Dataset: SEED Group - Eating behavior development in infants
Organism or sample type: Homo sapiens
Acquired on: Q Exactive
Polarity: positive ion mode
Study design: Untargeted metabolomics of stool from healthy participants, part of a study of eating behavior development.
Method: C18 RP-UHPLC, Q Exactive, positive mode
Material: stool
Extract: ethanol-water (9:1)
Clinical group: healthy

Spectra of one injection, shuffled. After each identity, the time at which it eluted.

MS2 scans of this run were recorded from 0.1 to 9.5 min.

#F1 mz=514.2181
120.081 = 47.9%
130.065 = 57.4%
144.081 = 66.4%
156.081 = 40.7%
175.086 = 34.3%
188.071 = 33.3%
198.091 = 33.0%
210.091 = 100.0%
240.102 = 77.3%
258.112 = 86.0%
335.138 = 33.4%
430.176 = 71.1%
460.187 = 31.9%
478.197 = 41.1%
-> Ion C26H32N3O8+, likely [M+H]+ of C26H31N3O8; structure open. Likely class: Carboxylic acids and derivatives. RT = 179 s.
Assigned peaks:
478.197: C26H28N3O6+ (loss of 2 H2O)
460.187: C26H26N3O5+ (loss of 3 H2O)
430.176: C25H24N3O4+ (loss of CH8O4)
335.138: C20H19N2O3+
258.112: C15H16NO3+
240.102: C15H14NO2+
210.091: C14H12NO+
198.091: C13H12NO+
188.071: C11H10NO2+
175.086: C10H11N2O+
156.081: C11H10N+
144.081: C10H10N+
130.065: C9H8N+
120.081: C8H10N+

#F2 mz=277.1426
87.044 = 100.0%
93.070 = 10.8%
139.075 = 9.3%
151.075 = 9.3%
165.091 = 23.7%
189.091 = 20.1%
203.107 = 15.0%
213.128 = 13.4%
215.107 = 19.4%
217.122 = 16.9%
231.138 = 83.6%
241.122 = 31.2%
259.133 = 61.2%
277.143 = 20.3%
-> Ion C16H21O4+, likely [M+H]+ of C16H20O4; structure open. RT = 248 s.
Structure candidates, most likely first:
CC1=C(C)C(=O)C(CCC2(C)CCC(=O)O2)=C(C)C1=O as [M+H]+: 21%
CC(=CCC1=C(C)C(=O)C(C)=C(C)C1=O)CCC(=O)O as [M+H]+: 16%
Tocopheronic acid, CC1=C(C)C(=O)C(CCC(C)(O)CCC(=O)O)=C(C)C1=O as [M+H-H2O]+: 7%
not listed: 56%
Assigned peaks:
277.143: precursor
259.133: C16H19O3+ (loss of H2O)
241.122: C16H17O2+ (loss of 2 H2O)
231.138: C15H19O2+ (loss of CH2O2)
217.122: C14H17O2+ (loss of C2H4O2)
215.107: C14H15O2+ (loss of C2H6O2)
213.128: C15H17O+ (loss of CH2O2 + H2O)
203.107: C13H15O2+ (loss of C3H6O2)
189.091: C12H13O2+ (loss of C4H8O2)
165.091: C10H13O2+
151.075: C9H11O2+
139.075: C8H11O2+
93.070: C7H9+
87.044: C4H7O2+

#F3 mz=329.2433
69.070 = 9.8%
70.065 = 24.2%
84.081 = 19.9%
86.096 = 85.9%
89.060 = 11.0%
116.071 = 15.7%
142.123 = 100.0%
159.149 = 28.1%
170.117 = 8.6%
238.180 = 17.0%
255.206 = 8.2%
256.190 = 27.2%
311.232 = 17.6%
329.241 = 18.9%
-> Ion C17H33N2O4+, likely [M+H]+ of C17H32N2O4; structure open. RT = 208 s.
Assigned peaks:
329.241: precursor
311.232: C17H31N2O3+ (loss of H2O)
256.190: C14H26NO3+ (loss of C3H7NO)
255.206: C14H27N2O2+ (loss of C3H6O2)
238.180: C14H24NO2+ (loss of C3H9NO2)
170.117: C9H16NO2+
159.149: C8H19N2O+
142.123: C8H16NO+
116.071: C5H10NO2+
86.096: C5H12N+
84.081: C5H10N+
70.065: C4H8N+
69.070: C5H9+

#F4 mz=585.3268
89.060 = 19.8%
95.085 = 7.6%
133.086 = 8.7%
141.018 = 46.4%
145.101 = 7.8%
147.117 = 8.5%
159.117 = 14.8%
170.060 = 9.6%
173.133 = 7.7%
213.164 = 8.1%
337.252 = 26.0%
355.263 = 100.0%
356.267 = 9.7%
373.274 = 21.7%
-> Composition C30H49O11+; not identified further. Likely class: Steroids and steroid derivatives. RT = 264 s.
Structure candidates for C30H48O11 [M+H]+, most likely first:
hyocholate 6-O-(beta-glucuronate), CC(CCC(=O)O)C1CCC2C3C(O)C(OC4OC(C(=O)O)C(O)C(O)C4O)C4CC(O)CCC4(C)C3CCC12C: 8%
CC(CCC(=O)O)C1CCC2C3C(OC4OC(C(=O)O)C(O)C(O)C4O)C(O)C4CC(O)CCC4(C)C3CCC12C: 6%
not listed: 86%
Assigned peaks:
373.274: C24H37O3+
355.263: C24H35O2+
213.164: C16H21+
173.133: C13H17+
159.117: C12H15+
147.117: C11H15+
145.101: C11H13+
141.018: C6H5O4+
95.085: C7H11+
89.060: C4H9O2+

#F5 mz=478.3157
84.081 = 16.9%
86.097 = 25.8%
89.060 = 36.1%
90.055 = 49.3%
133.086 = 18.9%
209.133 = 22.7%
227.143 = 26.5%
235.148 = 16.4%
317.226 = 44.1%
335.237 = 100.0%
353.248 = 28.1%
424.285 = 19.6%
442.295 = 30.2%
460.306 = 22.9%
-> Ion C27H44NO6+, likely [M+H]+ of C27H43NO6; structure open. Likely class: Steroids and steroid derivatives. RT = 259 s.
Assigned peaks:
460.306: C27H42NO5+ (loss of H2O)
442.295: C27H40NO4+ (loss of 2 H2O)
424.285: C27H38NO3+ (loss of 3 H2O)
353.248: C24H33O2+
335.237: C24H31O+
317.226: C24H29+
235.148: C18H19+
227.143: C16H19O+
209.133: C16H17+
90.055: C3H8NO2+
86.097: C5H12N+
84.081: C5H10N+

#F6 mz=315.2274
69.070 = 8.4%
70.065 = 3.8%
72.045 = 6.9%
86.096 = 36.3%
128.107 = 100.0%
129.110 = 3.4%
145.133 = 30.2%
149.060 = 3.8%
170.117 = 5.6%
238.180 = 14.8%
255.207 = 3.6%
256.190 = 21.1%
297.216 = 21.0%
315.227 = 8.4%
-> Ion C16H31N2O4+, likely [M+H]+ of C16H30N2O4; structure open. Likely class: Fatty Acyls. RT = 195 s.
Structure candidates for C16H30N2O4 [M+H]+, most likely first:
CC(=O)NCCCCCNC(=O)CCCCCCCC(=O)O (in silico): 22%
not listed: 78%
Assigned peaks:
315.227: precursor
297.216: C16H29N2O3+ (loss of H2O)
256.190: C14H26NO3+ (loss of C2H5NO)
238.180: C14H24NO2+ (loss of C2H7NO2)
170.117: C9H16NO2+
145.133: C7H17N2O+
128.107: C7H14NO+
86.096: C5H12N+
72.045: C3H6NO+
69.070: C5H9+

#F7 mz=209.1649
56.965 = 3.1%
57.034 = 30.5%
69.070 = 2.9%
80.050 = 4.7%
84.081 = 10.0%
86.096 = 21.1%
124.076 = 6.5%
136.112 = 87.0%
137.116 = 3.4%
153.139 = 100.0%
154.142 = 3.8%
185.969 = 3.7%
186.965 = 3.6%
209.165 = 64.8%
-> Ion C12H21N2O+, likely [M+H]+ of C12H20N2O; structure open. RT = 186 s.
Assigned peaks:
209.165: precursor
153.139: C9H17N2+ (loss of C3H4O)
136.112: C9H14N+ (loss of C3H7NO)
124.076: C7H10NO+ (loss of C5H11N)
86.096: C5H12N+
84.081: C5H10N+
80.050: C5H6N+
57.034: C3H5O+

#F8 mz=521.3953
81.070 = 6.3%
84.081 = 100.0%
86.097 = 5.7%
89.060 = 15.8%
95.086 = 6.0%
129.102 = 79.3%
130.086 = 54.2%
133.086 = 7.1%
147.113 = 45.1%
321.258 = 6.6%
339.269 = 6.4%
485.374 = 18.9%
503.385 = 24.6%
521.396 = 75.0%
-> Ion C30H53N2O5+, likely [M+H]+ of C30H52N2O5; structure open. Likely class: Steroids and steroid derivatives. RT = 249 s.
Assigned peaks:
521.396: precursor
503.385: C30H51N2O4+ (loss of H2O)
485.374: C30H49N2O3+ (loss of 2 H2O)
147.113: C6H15N2O2+
130.086: C6H12NO2+
129.102: C6H13N2O+
95.086: C7H11+
86.097: C5H12N+
84.081: C5H10N+
81.070: C6H9+

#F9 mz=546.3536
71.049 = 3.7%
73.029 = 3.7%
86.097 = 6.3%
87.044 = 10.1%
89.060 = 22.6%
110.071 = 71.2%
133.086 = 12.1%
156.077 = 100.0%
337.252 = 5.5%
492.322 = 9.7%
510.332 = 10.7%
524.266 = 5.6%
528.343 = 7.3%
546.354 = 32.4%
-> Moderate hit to His-CA, CC(CCC(=O)NC(Cc1c[nH]cn1)C(=O)O)C1CCC2C3C(O)CC4CC(O)CCC4(C)C3CC(O)C12C; C30H47N3O6 as [M+H]+. The formula is firmer than the structure. The isomer His-bMCA (CC(CCC(=O)NC(Cc1c[nH]cn1)C(=O)O)C1CCC2C3C(O)C(O)C4CC(O)CCC4(C)C3CCC12C) fits about as well. RT = 213 s.
Assigned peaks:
546.354: precursor
528.343: C30H46N3O5+ (loss of H2O)
510.332: C30H44N3O4+ (loss of 2 H2O)
492.322: C30H42N3O3+ (loss of 3 H2O)
337.252: C24H33O+
156.077: C6H10N3O2+
110.071: C5H8N3+

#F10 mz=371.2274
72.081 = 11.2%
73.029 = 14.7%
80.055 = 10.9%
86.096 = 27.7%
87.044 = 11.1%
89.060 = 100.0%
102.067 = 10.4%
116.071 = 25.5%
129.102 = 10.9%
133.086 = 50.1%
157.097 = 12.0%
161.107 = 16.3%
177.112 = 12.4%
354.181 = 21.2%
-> Ion C17H31N4O5+, likely [M+H]+ of C17H30N4O5; structure open. RT = 184 s.
Assigned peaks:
161.107: C10H13N2+
157.097: C7H13N2O2+
129.102: C6H13N2O+
116.071: C5H10NO2+
87.044: C4H7O2+
86.096: C5H12N+
73.029: C3H5O2+
72.081: C4H10N+

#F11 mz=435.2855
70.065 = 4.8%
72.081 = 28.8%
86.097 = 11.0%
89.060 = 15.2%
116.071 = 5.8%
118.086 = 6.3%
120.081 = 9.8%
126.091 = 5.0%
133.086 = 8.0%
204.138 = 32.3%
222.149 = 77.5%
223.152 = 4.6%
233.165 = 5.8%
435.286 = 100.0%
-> Ion C24H39N2O5+, likely [M+H]+ of C24H38N2O5; structure open. RT = 227 s.
Assigned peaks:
435.286: precursor
233.165: C14H21N2O+
222.149: C13H20NO2+
204.138: C13H18NO+
126.091: C7H12NO+
120.081: C8H10N+
118.086: C5H12NO2+
116.071: C5H10NO2+
86.097: C5H12N+
72.081: C4H10N+
70.065: C4H8N+

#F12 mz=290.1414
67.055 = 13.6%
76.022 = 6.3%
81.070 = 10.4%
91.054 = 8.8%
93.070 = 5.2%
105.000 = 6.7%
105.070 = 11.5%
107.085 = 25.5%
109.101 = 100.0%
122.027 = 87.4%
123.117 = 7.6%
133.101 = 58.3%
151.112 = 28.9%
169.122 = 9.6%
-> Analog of 3-hydroxydecanoyl cysteine (CCCCCCCC(O)CC(=O)NC(CS)C(=O)O); mass difference -2.0157, -H2. (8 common, 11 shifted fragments) That gives C13H23NO4S ([M+H]+). Treat the relationship as a lead only. RT = 212 s.
Assigned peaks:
151.112: C10H15O+
123.117: C9H15+
122.027: C3H8NO2S+
109.101: C8H13+
107.085: C8H11+
105.070: C8H9+
105.000: C3H5O2S+
93.070: C7H9+
91.054: C7H7+
81.070: C6H9+
76.022: C2H6NS+
67.055: C5H7+

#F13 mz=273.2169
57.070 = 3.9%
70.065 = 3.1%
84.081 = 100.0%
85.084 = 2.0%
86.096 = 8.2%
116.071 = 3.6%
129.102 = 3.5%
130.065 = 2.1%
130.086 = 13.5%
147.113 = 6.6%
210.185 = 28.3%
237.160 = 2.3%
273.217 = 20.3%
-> [M+H]+ of Lys-C8:0 (C14H28N2O3); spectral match. CCCCCCCC(=O)NC(CCCCN)C(=O)O. RT = 207 s.
Assigned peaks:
273.217: precursor
210.185: C13H24NO+ (loss of CH5NO2)
147.113: C6H15N2O2+
130.086: C6H12NO2+
129.102: C6H13N2O+
86.096: C5H12N+
84.081: C5H10N+
57.070: C4H9+

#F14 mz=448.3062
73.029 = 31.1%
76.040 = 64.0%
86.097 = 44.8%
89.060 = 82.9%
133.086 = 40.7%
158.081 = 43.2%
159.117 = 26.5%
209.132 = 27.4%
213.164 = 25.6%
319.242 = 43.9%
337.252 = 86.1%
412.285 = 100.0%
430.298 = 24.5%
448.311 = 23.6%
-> glycocholic acid, CC(CCC(=O)NCC(=O)O)C1CCC2C3C(O)CC4CC(O)CCC4(C)C3CC(O)C12C or a close isomer (C26H43NO6, [M+H-H2O]+). Likely class: Steroids and steroid derivatives. RT = 234 s.
Structure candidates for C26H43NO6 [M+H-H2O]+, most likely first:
glycocholic acid, CC(CCC(=O)NCC(=O)O)C1CCC2C3C(O)CC4CC(O)CCC4(C)C3CC(O)C12C: 46%
CC(CCC(=O)NCC(=O)O)C1CCC2C3(O)CCC4CC(O)CCC4(C)C3CC(O)C12C: 6%
not listed: 48%
Assigned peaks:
412.285: C26H38NO3+ (loss of 2 H2O)
337.252: C24H33O+
319.242: C24H31+
213.164: C16H21+
209.132: C16H17+
159.117: C12H15+
158.081: C7H12NO3+
86.097: C5H12N+
76.040: C2H6NO2+
73.029: C3H5O2+

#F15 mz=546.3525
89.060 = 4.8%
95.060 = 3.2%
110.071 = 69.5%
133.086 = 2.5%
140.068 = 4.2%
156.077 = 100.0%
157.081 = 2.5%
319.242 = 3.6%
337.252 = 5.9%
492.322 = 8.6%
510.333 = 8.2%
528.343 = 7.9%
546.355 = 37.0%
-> Ion C30H48N3O6+, likely [M+H]+ of C30H47N3O6; structure open. RT = 247 s.
Structure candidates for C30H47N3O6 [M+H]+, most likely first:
His-CA, CC(CCC(=O)NC(Cc1cnc[nH]1)C(=O)O)C1CCC2C3C(O)CC4CC(O)CCC4(C)C3CC(O)C12C: 14%
His-bMCA, CC(CCC(=O)NC(Cc1cnc[nH]1)C(=O)O)C1CCC2C3C(O)C(O)C4CC(O)CCC4(C)C3CCC12C (in silico): 8%
not listed: 78%
Assigned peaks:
546.355: precursor
528.343: C30H46N3O5+ (loss of H2O)
510.333: C30H44N3O4+ (loss of 2 H2O)
492.322: C30H42N3O3+ (loss of 3 H2O)
337.252: C24H33O+
156.077: C6H10N3O2+
110.071: C5H8N3+

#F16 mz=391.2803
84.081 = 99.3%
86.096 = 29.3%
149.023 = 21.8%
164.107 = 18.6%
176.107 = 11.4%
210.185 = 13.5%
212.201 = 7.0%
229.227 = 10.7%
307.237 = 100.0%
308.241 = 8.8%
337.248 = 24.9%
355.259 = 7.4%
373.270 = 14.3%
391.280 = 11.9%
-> Formula only (level 4): C19H38N2O6, [M+H]+. RT = 209 s.
Assigned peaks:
391.280: precursor
373.270: C19H37N2O5+ (loss of H2O)
355.259: C19H35N2O4+ (loss of 2 H2O)
337.248: C19H33N2O3+ (loss of 3 H2O)
307.237: C18H31N2O2+ (loss of CH8O4)
229.227: C13H29N2O+
212.201: C13H26NO+
210.185: C13H24NO+
176.107: C11H14NO+
164.107: C10H14NO+
149.023: C8H5O3+
86.096: C5H12N+
84.081: C5H10N+

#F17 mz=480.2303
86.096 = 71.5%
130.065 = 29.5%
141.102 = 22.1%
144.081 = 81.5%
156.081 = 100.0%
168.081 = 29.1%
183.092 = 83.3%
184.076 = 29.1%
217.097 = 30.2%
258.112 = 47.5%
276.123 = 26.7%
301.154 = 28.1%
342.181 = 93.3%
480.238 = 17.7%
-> Ion C23H34N3O8+, likely [M+H]+ of C23H33N3O8; structure open. Likely class: Carboxylic acids and derivatives. RT = 193 s.
Assigned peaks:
480.238: precursor
342.181: C19H24N3O3+
301.154: C17H21N2O3+
276.123: C15H18NO4+
258.112: C15H16NO3+
217.097: C12H13N2O2+
184.076: C12H10NO+
183.092: C12H11N2+
168.081: C12H10N+
156.081: C11H10N+
144.081: C10H10N+
141.102: C7H13N2O+
130.065: C9H8N+
86.096: C5H12N+

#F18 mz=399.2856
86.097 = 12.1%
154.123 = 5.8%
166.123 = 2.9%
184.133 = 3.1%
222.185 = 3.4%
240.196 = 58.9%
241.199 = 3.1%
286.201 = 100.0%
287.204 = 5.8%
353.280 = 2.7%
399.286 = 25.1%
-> Ion formula probably C21H39N2O5+. RT = 254 s.
Assigned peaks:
399.286: precursor
286.201: C15H28NO4+
240.196: C14H26NO2+
154.123: C9H16NO+
86.097: C5H12N+

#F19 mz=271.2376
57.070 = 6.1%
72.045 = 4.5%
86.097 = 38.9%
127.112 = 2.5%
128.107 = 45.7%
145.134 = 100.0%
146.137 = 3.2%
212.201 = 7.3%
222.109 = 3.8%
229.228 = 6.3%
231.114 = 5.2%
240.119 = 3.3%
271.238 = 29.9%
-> Ion C15H31N2O2+, likely [M+H]+ of C15H30N2O2; structure open. RT = 263 s.
Structure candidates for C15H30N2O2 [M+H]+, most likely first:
CCCCCCCC(=O)NCCCCCNC(C)=O (in silico): 22%
not listed: 78%
Assigned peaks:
271.238: precursor
229.228: C13H29N2O+ (loss of C2H2O)
212.201: C13H26NO+ (loss of C2H5NO)
145.134: C7H17N2O+
128.107: C7H14NO+
86.097: C5H12N+
72.045: C3H6NO+
57.070: C4H9+

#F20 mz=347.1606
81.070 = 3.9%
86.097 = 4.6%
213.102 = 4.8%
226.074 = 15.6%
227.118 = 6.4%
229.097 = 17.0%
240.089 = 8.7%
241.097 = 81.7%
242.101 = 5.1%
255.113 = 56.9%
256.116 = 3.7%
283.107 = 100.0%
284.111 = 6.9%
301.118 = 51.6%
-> Ion C18H23N2O5+, likely [M+H]+ of C18H22N2O5; structure open. RT = 232 s.
Assigned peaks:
301.118: C16H17N2O4+ (loss of C2H6O)
283.107: C16H15N2O3+ (loss of C2H8O2)
255.113: C15H15N2O2+ (loss of C3H8O3)
241.097: C14H13N2O2+
229.097: C13H13N2O2+
227.118: C14H15N2O+
226.074: C13H10N2O2+•
213.102: C13H13N2O+
86.097: C5H12N+

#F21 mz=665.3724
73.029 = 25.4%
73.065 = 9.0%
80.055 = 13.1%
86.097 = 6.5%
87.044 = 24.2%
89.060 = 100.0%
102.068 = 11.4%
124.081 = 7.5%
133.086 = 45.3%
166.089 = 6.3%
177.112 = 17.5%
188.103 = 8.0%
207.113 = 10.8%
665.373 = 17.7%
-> Ion C30H58NaO14+, likely [M+Na]+ of C30H58O14; structure open. Another ion of the same compound would help confirm this. RT = 264 s.
Assigned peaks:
665.373: precursor
177.112: C8H17O4+
89.060: C4H9O2+
87.044: C4H7O2+
73.065: C4H9O+
73.029: C3H5O2+

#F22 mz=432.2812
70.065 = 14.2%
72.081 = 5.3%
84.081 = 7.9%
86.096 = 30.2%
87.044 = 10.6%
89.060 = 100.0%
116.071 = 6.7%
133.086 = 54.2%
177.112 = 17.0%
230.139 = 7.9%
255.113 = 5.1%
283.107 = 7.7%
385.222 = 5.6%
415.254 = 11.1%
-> Composition C18H42NO10+; not identified further. Likely class: Organooxygen compounds. RT = 199 s.
Assigned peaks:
415.254: C18H39O10+ (loss of NH3)
230.139: C11H20NO4+
177.112: C8H17O4+
89.060: C4H9O2+
87.044: C4H7O2+

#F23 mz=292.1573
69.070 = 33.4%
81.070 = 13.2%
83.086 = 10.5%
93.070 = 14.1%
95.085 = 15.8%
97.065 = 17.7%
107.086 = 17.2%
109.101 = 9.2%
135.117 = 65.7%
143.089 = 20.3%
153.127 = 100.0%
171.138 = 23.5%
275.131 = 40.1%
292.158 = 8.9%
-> Composition C13H26NO4S+; not identified further. Likely class: Carboxylic acids and derivatives. RT = 240 s.
Assigned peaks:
292.158: precursor
275.131: C13H23O4S+ (loss of NH3)
171.138: C10H19O2+
153.127: C10H17O+
143.089: C8H15S+
135.117: C10H15+
109.101: C8H13+
107.086: C8H11+
97.065: C6H9O+
95.085: C7H11+
93.070: C7H9+
83.086: C6H11+
81.070: C6H9+
69.070: C5H9+

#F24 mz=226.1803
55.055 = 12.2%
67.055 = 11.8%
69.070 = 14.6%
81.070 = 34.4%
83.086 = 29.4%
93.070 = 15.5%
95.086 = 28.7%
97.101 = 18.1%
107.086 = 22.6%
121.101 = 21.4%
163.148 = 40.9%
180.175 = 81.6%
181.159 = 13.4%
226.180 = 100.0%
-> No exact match. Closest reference: FA 13:1;O2 ([M+H-H2O]+ 227.1642), shifted by -0.9840 (+HN -O). (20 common, 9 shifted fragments) Ion formula C13H24NO2+. Most simply O replaced by NH (such as acid to amide), position undetermined. Treat the relationship as a lead only. RT = 261 s.
Assigned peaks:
226.180: precursor
181.159: C12H21O+ (loss of CH3NO)
180.175: C12H22N+ (loss of CH2O2)
163.148: C12H19+ (loss of CH5NO2)
121.101: C9H13+
107.086: C8H11+
97.101: C7H13+
95.086: C7H11+
93.070: C7H9+
83.086: C6H11+
81.070: C6H9+
69.070: C5H9+
67.055: C5H7+
55.055: C4H7+

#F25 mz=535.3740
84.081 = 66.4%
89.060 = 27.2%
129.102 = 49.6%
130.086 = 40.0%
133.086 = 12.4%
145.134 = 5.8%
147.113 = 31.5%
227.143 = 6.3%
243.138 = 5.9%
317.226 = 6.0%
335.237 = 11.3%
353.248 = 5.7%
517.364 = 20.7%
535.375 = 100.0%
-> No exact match. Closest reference: Lys-bMCA, CC(CCC(=O)NC(CCCCN)C(=O)O)C1CCC2C3C(O)C(O)C4CC(O)CCC4(C)C3CCC12C ([M+H]+ 537.3898), shifted by -2.0157 (-H2). (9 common, 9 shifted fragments) That gives C30H50N2O6 ([M+H]+). The formula is firmer than the structure. RT = 232 s.
Assigned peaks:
535.375: precursor
517.364: C30H49N2O5+ (loss of H2O)
227.143: C16H19O+
147.113: C6H15N2O2+
130.086: C6H12NO2+
129.102: C6H13N2O+
84.081: C5H10N+

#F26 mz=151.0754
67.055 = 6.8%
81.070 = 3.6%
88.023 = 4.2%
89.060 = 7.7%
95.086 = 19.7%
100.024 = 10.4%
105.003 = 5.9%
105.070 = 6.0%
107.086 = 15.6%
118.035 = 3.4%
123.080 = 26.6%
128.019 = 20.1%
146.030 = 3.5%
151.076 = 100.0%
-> Composition C9H11O2+; not identified further. RT = 255 s.
Assigned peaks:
151.076: precursor
123.080: C8H11O+ (loss of CO)
107.086: C8H11+ (loss of CO2)
105.070: C8H9+ (loss of CH2O2)
95.086: C7H11+ (loss of C2O2)
81.070: C6H9+ (loss of C3H2O2)
67.055: C5H7+ (loss of C4H4O2)

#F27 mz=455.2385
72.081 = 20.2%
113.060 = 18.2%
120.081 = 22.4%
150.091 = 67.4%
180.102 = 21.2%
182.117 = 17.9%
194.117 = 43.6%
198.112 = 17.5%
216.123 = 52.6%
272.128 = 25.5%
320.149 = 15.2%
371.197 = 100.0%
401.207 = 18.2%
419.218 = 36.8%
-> Ion C22H35N2O8+, likely [M+H]+ of C22H34N2O8; structure open. RT = 194 s.
Assigned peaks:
419.218: C22H31N2O6+ (loss of 2 H2O)
401.207: C22H29N2O5+ (loss of 3 H2O)
371.197: C21H27N2O4+ (loss of CH8O4)
320.149: C17H22NO5+
216.123: C10H18NO4+
198.112: C10H16NO3+
194.117: C11H16NO2+
182.117: C10H16NO2+
180.102: C10H14NO2+
150.091: C9H12NO+
120.081: C8H10N+
113.060: C6H9O2+
72.081: C4H10N+

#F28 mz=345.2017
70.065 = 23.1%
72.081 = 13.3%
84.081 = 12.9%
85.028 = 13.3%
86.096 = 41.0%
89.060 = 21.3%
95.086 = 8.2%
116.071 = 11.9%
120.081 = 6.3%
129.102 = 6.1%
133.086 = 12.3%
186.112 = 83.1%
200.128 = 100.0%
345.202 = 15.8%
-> Ion C16H29N2O6+, likely [M+H]+ of C16H28N2O6; structure open. RT = 184 s.
Assigned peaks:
345.202: precursor
200.128: C10H18NO3+
186.112: C9H16NO3+
129.102: C6H13N2O+
120.081: C8H10N+
116.071: C5H10NO2+
95.086: C7H11+
89.060: C4H9O2+
86.096: C5H12N+
85.028: C4H5O2+
84.081: C5H10N+
72.081: C4H10N+
70.065: C4H8N+

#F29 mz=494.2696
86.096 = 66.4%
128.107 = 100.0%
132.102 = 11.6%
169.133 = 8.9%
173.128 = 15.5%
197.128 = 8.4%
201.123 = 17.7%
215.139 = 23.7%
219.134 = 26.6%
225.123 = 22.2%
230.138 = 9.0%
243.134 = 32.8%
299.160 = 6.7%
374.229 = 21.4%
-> Ion C21H40N3O10+, likely [M+H]+ of C21H39N3O10; structure open. RT = 180 s.
Assigned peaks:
374.229: C17H32N3O6+
299.160: C14H23N2O5+
243.134: C11H19N2O4+
230.138: C11H20NO4+
225.123: C11H17N2O3+
219.134: C9H19N2O4+
215.139: C10H19N2O3+
201.123: C9H17N2O3+
197.128: C10H17N2O2+
173.128: C8H17N2O2+
169.133: C9H17N2O+
132.102: C6H14NO2+
128.107: C7H14NO+
86.096: C5H12N+

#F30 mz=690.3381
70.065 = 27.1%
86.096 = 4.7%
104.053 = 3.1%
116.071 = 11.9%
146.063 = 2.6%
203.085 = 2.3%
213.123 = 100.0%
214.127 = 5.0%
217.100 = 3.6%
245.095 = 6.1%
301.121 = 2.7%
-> Composition C30H52N5O11S+; not identified further. RT = 206 s.
Assigned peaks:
213.123: C10H17N2O3+
116.071: C5H10NO2+
86.096: C5H12N+
70.065: C4H8N+

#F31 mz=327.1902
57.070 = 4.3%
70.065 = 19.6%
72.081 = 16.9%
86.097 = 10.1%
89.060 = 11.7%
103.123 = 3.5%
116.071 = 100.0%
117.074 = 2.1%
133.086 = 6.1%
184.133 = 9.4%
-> Ion C16H27N2O5+, likely [M+H]+ of C16H26N2O5; structure open. Likely class: Carboxylic acids and derivatives. RT = 256 s.
Assigned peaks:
184.133: C10H18NO2+
116.071: C5H10NO2+
89.060: C4H9O2+
86.097: C5H12N+
72.081: C4H10N+
70.065: C4H8N+
57.070: C4H9+

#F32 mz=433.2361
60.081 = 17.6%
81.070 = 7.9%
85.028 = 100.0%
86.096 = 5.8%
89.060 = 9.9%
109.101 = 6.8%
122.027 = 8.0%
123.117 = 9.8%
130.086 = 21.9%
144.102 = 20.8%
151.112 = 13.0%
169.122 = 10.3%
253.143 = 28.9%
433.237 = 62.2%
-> Ion C20H37N2O6S+, likely [M+H]+ of C20H36N2O6S; structure open. RT = 189 s.
Structure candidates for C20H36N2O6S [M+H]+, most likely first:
CCCCCC=CC(CC(=O)OC(CC(=O)[O-])C[N+](C)(C)C)SCC(N)C(=O)O (in silico): 14%
CCCCCC=CC(CC(=O)OC(CCC(=O)[O-])[N+](C)(C)C)SCC(N)C(=O)O (in silico): 3%
not listed: 83%
Assigned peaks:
433.237: precursor
253.143: C14H21O4+
169.122: C10H17O2+
151.112: C10H15O+
144.102: C7H14NO2+
130.086: C6H12NO2+
123.117: C9H15+
122.027: C3H8NO2S+
109.101: C8H13+
89.060: C4H9O2+
86.096: C5H12N+
85.028: C4H5O2+
81.070: C6H9+
60.081: C3H10N+

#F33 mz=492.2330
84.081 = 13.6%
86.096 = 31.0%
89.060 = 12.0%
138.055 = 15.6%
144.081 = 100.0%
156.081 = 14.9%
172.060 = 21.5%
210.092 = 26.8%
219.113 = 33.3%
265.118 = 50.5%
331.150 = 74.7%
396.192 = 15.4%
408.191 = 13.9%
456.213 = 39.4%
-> Ion C24H34N3O8+, likely [M+H]+ of C24H33N3O8; structure open. Likely class: Carboxylic acids and derivatives. RT = 203 s.
Assigned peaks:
456.213: C24H30N3O6+ (loss of 2 H2O)
408.191: C23H26N3O4+ (loss of CH8O4)
396.192: C22H26N3O4+ (loss of C2H8O4)
331.150: C14H23N2O7+
265.118: C13H17N2O4+
219.113: C12H15N2O2+
210.092: C14H12NO+
172.060: C7H10NO4+
156.081: C11H10N+
144.081: C10H10N+
138.055: C7H8NO2+
89.060: C4H9O2+
86.096: C5H12N+
84.081: C5H10N+
